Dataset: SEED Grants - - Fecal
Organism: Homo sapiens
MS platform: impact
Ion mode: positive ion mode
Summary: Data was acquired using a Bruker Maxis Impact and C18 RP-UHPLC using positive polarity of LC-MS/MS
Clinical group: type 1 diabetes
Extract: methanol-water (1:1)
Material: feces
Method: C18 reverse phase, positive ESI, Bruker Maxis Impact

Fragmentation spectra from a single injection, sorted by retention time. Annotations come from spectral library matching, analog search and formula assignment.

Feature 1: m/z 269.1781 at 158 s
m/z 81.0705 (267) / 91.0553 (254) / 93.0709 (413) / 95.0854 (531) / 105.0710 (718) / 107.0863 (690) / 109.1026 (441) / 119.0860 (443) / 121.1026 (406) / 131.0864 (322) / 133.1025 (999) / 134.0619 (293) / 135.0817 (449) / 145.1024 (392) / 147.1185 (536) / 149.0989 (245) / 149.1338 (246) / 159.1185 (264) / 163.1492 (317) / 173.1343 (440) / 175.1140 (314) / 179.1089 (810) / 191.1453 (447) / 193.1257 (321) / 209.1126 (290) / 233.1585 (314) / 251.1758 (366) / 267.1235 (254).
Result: Ion formula C15H25O4+; adduct and structure open. (p = 1.00).
Candidates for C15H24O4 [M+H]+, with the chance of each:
6% Deoxydihydro-artemisinin, CC1CCC2C(C)C(O)OC3OC4(C)CCC1C32O4
4% CC1CCC2C(C)COC3OC4(C)CCC1C32OO4
90% none of these
Peak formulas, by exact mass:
193.1257 = C12H17O2+ loss of C3H8O2
191.1453 = C13H19O+ loss of C2H6O3
179.1089 = C11H15O2+ loss of C4H10O2
175.1140 = C12H15O+ loss of C3H10O3
173.1343 = C13H17+ loss of C2H8O4
163.1492 = C12H19+
159.1185 = C12H15+
149.1338 = C11H17+
149.0989 = C10H13O+
147.1185 = C11H15+
145.1024 = C11H13+
135.0817 = C9H11O+
133.1025 = C10H13+
131.0864 = C10H11+
121.1026 = C9H13+
119.0860 = C9H11+
109.1026 = C8H13+
107.0863 = C8H11+
105.0710 = C8H9+
95.0854 = C7H11+
93.0709 = C7H9+
91.0553 = C7H7+
81.0705 = C6H9+

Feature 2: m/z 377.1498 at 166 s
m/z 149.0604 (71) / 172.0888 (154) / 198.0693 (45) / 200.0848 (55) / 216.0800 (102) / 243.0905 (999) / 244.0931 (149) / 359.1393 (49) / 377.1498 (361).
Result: Riboflavin, Cc1cc2nc3c(=O)[nH]c(=O)nc-3n(CC(O)C(O)C(O)CO)c2cc1C; C17H20N4O6, [M+H]+. No standard was run. Likely class: Pteridines and derivatives. (p = 0.94).
Candidates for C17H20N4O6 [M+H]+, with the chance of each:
94% Riboflavin, Cc1cc2nc3c(=O)[nH]c(=O)nc-3n(CC(O)C(O)C(O)CO)c2cc1C
6% none of these
Peak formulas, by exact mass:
377.1498 = precursor
359.1393 = C17H19N4O5+ loss of H2O
172.0888 = C10H10N3+
149.0604 = C9H9O2+

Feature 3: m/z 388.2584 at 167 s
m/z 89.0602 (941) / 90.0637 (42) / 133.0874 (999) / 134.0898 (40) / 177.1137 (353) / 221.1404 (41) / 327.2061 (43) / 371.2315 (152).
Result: Octaethylene glycol, OCCOCCOCCOCCOCCOCCOCCOCCO; C16H34O9, [M+NH4]+. No standard was run. Likely class: Organooxygen compounds. (p = 0.93).
Candidates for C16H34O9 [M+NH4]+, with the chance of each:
93% Octaethylene glycol, OCCOCCOCCOCCOCCOCCOCCOCCO
7% none of these
Peak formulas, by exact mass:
371.2315 = C16H35O9+ loss of NH3
327.2061 = C14H31O8+ loss of C2H7NO
177.1137 = C8H17O4+
133.0874 = C6H13O3+
89.0602 = C4H9O2+

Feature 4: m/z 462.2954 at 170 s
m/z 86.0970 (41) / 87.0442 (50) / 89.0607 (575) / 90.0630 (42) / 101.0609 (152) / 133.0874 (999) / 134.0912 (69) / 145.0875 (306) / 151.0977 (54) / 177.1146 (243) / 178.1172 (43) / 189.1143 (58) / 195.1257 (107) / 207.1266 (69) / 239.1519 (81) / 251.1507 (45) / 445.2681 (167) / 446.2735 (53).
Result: Ion C19H44NO11+, likely [M+NH4]+ of C19H40O11; structure open. (p = 0.93).
Candidates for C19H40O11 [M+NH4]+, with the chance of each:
8% OCCOCCOCCOCCOCCOCCOCCOCCOCC(O)CO (in silico)
3% OCCOCCOCCOCCOCCOCCOCCOCCOCCOCO
89% none of these
Peak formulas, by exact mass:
445.2681 = C19H41O11+ loss of NH3
251.1507 = C11H23O6+
239.1519 = C10H23O6+
195.1257 = C8H19O5+
189.1143 = C9H17O4+
177.1146 = C8H17O4+
151.0977 = C6H15O4+
145.0875 = C7H13O3+
133.0874 = C6H13O3+
101.0609 = C5H9O2+
89.0607 = C4H9O2+
87.0442 = C4H7O2+

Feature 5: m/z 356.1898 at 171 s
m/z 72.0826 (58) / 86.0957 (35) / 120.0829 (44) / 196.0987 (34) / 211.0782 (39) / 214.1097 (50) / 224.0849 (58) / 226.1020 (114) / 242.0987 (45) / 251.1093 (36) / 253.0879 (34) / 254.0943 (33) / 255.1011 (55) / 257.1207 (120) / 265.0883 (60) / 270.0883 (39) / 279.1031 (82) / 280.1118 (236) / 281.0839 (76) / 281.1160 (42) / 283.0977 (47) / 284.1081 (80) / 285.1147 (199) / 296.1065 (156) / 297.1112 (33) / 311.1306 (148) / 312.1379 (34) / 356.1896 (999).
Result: Ion formula C21H26NO4+; adduct and structure open. (p = 1.00).
Peak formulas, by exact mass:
356.1896 = precursor
311.1306 = C19H19O4+ loss of C2H7N
285.1147 = C17H17O4+ loss of C4H9N
283.0977 = C17H15O4+ loss of C4H11N
279.1031 = C18H15O3+ loss of C3H11NO
257.1207 = C16H17O3+ loss of C5H9NO
255.1011 = C16H15O3+
253.0879 = C16H13O3+
251.1093 = C17H15O2+
242.0987 = C18H12N+
214.1097 = C10H16NO4+
211.0782 = C14H11O2+
196.0987 = C10H14NO3+
120.0829 = C8H10N+
86.0957 = C5H12N+
72.0826 = C4H10N+

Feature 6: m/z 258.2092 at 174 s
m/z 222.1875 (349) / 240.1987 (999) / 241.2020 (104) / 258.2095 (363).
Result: Ion C14H28NO3+, likely [M+H]+ of C14H27NO3; structure open. (p = 0.94).
Candidates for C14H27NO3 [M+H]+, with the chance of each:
21% CC1NC(CCCCCCCC(=O)O)CCC1O
79% none of these
Peak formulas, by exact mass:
258.2095 = precursor
240.1987 = C14H26NO2+ loss of H2O
222.1875 = C14H24NO+ loss of 2 H2O

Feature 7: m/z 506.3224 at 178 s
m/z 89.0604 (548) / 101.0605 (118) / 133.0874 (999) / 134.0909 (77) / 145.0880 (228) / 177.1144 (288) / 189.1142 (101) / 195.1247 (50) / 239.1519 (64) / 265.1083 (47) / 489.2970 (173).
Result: Ion C21H48NO12+, likely [M+NH4]+ of C21H44O12; structure open. (p = 0.97).
Candidates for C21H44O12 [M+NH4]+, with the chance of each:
6% OCCOCCOCCOCCOCCOCC(O)COCCOCCOCCOCCO (in silico)
6% OCCOCCOCCOCCOCCOCCOCC(O)COCCOCCOCCO (in silico)
88% none of these
Peak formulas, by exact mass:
489.2970 = C21H45O12+ loss of NH3
265.1083 = C14H17O5+
239.1519 = C10H23O6+
195.1247 = C8H19O5+
189.1142 = C9H17O4+
177.1144 = C8H17O4+
145.0880 = C7H13O3+
133.0874 = C6H13O3+
101.0605 = C5H9O2+
89.0604 = C4H9O2+

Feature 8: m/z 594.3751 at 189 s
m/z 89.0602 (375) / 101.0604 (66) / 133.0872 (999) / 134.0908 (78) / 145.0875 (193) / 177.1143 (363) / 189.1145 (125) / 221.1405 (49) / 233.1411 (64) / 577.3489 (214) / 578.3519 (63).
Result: Ion C25H56NO14+, likely [M+NH4]+ of C25H52O14; structure open. (p = 0.96).
Candidates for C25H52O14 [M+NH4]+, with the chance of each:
13% OCCOCCOCCOCCOCCOCCOCC(O)COCCOCCOCCOCCOCCO (in silico)
7% COC(O)COCCOCCOCCOCCOCCOCCOCCOCCOCCOCCOCCO
80% none of these
Peak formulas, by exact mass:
577.3489 = C25H53O14+ loss of NH3
233.1411 = C11H21O5+
221.1405 = C10H21O5+
189.1145 = C9H17O4+
177.1143 = C8H17O4+
145.0875 = C7H13O3+
133.0872 = C6H13O3+
101.0604 = C5H9O2+
89.0602 = C4H9O2+

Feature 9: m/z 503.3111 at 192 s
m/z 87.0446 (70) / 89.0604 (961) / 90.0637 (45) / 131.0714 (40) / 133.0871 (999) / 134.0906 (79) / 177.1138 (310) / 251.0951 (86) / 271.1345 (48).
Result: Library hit: undecaethylene glycol; C22H46O12; [M+H]+; OCCOCCOCCOCCOCCOCCOCCOCCOCCOCCOCCO.
Peak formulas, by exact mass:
177.1138 = C8H17O4+
133.0871 = C6H13O3+
131.0714 = C6H11O3+
89.0604 = C4H9O2+
87.0446 = C4H7O2+

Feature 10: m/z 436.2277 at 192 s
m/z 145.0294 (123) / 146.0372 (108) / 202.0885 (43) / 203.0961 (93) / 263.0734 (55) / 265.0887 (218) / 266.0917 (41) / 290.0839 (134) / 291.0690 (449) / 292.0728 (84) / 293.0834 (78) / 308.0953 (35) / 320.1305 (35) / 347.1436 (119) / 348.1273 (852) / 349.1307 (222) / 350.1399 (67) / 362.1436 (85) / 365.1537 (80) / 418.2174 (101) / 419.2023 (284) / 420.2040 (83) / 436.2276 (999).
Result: Ion C25H30N3O4+, likely [M+H]+ of C25H29N3O4; structure open. (p = 0.98).
Candidates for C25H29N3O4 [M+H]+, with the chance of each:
28% Cadabicine, O=C1C=Cc2ccc(O)c(c2)Oc2ccc(cc2)C=CC(=O)NCCCNCCCCN1
8% O=C1C=Cc2ccc(cc2)Oc2cc(ccc2O)C=CC(=O)NCCCNCCCCN1 (in silico)
64% none of these
Peak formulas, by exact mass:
436.2276 = precursor
419.2023 = C25H27N2O4+ loss of NH3
418.2174 = C25H28N3O3+ loss of H2O
365.1537 = C21H21N2O4+ loss of C4H9N
362.1436 = C22H20NO4+ loss of C3H10N2
350.1399 = C21H20NO4+ loss of C4H10N2
348.1273 = C21H18NO4+ loss of C4H12N2
347.1436 = C21H19N2O3+ loss of C4H11NO
320.1305 = C20H18NO3+
308.0953 = C18H14NO4+
293.0834 = C18H13O4+
291.0690 = C18H11O4+
290.0839 = C18H12NO3+
265.0887 = C17H13O3+
263.0734 = C17H11O3+
202.0885 = C12H12NO2+
145.0294 = C9H5O2+

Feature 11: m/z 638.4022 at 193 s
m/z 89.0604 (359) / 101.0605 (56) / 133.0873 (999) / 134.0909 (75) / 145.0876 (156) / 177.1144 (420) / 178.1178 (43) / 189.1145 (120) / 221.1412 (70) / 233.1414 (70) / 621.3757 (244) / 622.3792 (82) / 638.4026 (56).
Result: Ion C27H60NO15+, likely [M+NH4]+ of C27H56O15; structure open. (p = 0.92).
Candidates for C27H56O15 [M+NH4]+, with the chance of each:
11% OCCOCCOCCOCCOCCOCCOCCOCCOCCOCCOCCOCOCCOCCO
10% OCCOCCOCCOCCOCCOCCOCC(O)COCCOCCOCCOCCOCCOCCO (in silico)
79% none of these
Peak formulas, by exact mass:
638.4026 = precursor
621.3757 = C27H57O15+ loss of NH3
233.1414 = C11H21O5+
221.1412 = C10H21O5+
189.1145 = C9H17O4+
177.1144 = C8H17O4+
145.0876 = C7H13O3+
133.0873 = C6H13O3+
101.0605 = C5H9O2+
89.0604 = C4H9O2+

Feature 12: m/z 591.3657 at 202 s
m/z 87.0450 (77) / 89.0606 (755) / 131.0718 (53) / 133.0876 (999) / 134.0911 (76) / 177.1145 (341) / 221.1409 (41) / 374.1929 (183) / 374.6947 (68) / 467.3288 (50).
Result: HO-PEG13-OH, OCCOCCOCCOCCOCCOCCOCCOCCOCCOCCOCCOCCOCCO; C26H54O14, [M+H]+. No standard was run. Likely class: Organooxygen compounds. (p = 0.93).
Candidates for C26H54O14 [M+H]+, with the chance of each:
93% HO-PEG13-OH, OCCOCCOCCOCCOCCOCCOCCOCCOCCOCCOCCOCCOCCO
7% none of these
Peak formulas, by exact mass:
467.3288 = C23H47O9+
221.1409 = C10H21O5+
177.1145 = C8H17O4+
133.0876 = C6H13O3+
131.0718 = C6H11O3+
89.0606 = C4H9O2+
87.0450 = C4H7O2+

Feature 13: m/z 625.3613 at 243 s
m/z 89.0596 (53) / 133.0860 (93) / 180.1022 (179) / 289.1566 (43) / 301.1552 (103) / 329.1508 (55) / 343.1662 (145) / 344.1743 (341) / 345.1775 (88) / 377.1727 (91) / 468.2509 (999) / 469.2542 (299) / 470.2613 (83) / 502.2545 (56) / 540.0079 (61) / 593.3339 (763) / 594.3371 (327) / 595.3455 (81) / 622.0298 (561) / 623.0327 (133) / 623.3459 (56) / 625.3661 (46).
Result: Ion C34H49N4O7+, likely [M+H]+ of C34H48N4O7; structure open. (p = 0.93).
Peak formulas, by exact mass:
625.3661 = precursor
593.3339 = C33H45N4O6+ loss of CH4O
502.2545 = C26H36N3O7+
470.2613 = C27H36NO6+
468.2509 = C26H34N3O5+
377.1727 = C19H25N2O6+
344.1743 = C16H26NO7+
289.1566 = C16H21N2O3+
180.1022 = C10H14NO2+

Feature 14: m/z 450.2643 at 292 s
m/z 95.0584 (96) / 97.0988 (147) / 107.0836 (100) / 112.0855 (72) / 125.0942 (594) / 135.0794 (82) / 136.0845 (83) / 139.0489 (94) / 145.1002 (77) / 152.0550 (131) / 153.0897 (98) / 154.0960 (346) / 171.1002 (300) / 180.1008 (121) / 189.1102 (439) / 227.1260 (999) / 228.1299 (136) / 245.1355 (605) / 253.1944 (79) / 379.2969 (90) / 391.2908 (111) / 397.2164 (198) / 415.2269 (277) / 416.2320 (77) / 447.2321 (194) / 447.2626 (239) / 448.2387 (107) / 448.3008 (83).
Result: No confident match or formula.

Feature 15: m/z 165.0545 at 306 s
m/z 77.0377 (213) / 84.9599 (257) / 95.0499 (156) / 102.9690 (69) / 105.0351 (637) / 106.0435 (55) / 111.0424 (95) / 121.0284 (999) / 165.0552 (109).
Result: Ion formula C9H9O3+; adduct and structure open. (p = 1.00).
Peak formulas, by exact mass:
165.0552 = precursor
121.0284 = C7H5O2+ loss of C2H4O
105.0351 = C7H5O+ loss of C2H4O2
95.0499 = C6H7O+ loss of C3H2O2
77.0377 = C6H5+ loss of C3H4O3

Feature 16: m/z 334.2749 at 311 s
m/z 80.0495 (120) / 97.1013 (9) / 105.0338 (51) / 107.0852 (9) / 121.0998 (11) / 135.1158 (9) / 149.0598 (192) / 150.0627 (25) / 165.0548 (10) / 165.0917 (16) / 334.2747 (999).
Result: Ion formula C21H36NO2+; adduct and structure open. (p = 1.00).
Candidates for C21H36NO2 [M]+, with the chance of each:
24% 16-pyridin-1-ium-1-ylhexadecanoic acid, O=C(O)CCCCCCCCCCCCCCC[n+]1ccccc1
76% none of these
Peak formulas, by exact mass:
334.2747 = precursor
165.0917 = C10H13O2+
149.0598 = C9H9O2+
107.0852 = C8H11+
105.0338 = C7H5O+
97.1013 = C7H13+
80.0495 = C5H6N+

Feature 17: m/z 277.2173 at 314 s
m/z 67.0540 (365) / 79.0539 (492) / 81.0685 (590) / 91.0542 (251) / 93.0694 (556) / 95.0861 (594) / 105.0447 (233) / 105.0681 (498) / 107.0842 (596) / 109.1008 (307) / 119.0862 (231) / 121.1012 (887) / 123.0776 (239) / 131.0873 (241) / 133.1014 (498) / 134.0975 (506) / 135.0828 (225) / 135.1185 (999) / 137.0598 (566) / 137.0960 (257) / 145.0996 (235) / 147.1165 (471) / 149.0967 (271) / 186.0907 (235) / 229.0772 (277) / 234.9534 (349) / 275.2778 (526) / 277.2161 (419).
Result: Ion formula C18H29O2+; adduct and structure open. (p = 0.98).
Peak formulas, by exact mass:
277.2161 = precursor
149.0967 = C10H13O+
147.1165 = C11H15+
137.0960 = C9H13O+
137.0598 = C8H9O2+
135.1185 = C10H15+
135.0828 = C9H11O+
133.1014 = C10H13+
131.0873 = C10H11+
121.1012 = C9H13+
119.0862 = C9H11+
109.1008 = C8H13+
95.0861 = C7H11+
93.0694 = C7H9+
91.0542 = C7H7+
79.0539 = C6H7+
67.0540 = C5H7+

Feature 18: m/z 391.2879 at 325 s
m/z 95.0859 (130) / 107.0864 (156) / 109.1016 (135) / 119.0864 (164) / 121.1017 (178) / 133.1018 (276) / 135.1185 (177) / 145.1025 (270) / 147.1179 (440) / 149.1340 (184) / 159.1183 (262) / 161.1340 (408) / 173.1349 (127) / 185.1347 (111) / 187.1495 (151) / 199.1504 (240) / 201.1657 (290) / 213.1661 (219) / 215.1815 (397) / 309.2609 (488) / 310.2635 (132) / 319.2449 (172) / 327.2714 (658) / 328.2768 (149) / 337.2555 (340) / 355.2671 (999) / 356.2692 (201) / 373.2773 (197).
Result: Level 2: 12-Ketolithocholic acid | C24H38O4 | [M+H]+ | CC(CCC(=O)O)C1CCC2C3CCC4CC(O)CCC4(C)C3CC(=O)C12C.
Peak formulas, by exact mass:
373.2773 = C24H37O3+ loss of H2O
355.2671 = C24H35O2+ loss of 2 H2O
337.2555 = C24H33O+ loss of 3 H2O
327.2714 = C23H35O+ loss of CH2O2 + H2O
319.2449 = C24H31+ loss of H8O4
309.2609 = C23H33+ loss of CH6O4
215.1815 = C16H23+
213.1661 = C16H21+
201.1657 = C15H21+
199.1504 = C15H19+
187.1495 = C14H19+
185.1347 = C14H17+
173.1349 = C13H17+
161.1340 = C12H17+
159.1183 = C12H15+
149.1340 = C11H17+
147.1179 = C11H15+
145.1025 = C11H13+
135.1185 = C10H15+
133.1018 = C10H13+
121.1017 = C9H13+
119.0864 = C9H11+
109.1016 = C8H13+
107.0864 = C8H11+
95.0859 = C7H11+

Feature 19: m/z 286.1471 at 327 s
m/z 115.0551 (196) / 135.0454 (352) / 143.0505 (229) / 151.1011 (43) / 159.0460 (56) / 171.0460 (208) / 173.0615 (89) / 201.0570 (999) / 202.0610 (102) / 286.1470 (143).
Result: Ion formula C17H20NO3+; adduct and structure open. Likely class: Benzodioxoles. (p = 1.00).
Peak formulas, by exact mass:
286.1470 = precursor
201.0570 = C12H9O3+ loss of C5H11N
173.0615 = C11H9O2+
171.0460 = C11H7O2+
159.0460 = C10H7O2+
143.0505 = C10H7O+
135.0454 = C8H7O2+
115.0551 = C9H7+

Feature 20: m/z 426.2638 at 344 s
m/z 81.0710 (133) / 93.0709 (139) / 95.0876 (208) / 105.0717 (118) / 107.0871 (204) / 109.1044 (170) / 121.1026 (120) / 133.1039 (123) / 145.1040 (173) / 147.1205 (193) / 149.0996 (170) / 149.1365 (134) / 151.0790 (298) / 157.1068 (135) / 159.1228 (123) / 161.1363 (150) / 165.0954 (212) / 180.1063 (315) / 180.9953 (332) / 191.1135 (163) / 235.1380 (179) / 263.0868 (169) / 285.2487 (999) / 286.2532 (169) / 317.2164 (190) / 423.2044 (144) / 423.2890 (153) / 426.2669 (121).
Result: Level 3: LPE 14:0 | C19H40NO7P | [M+H]+. Branching and the place of the chain on the backbone are not determined.
Peak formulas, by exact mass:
426.2669 = precursor
145.1040 = C11H13+
133.1039 = C10H13+
121.1026 = C9H13+
107.0871 = C8H11+
105.0717 = C8H9+
95.0876 = C7H11+
93.0709 = C7H9+
81.0710 = C6H9+
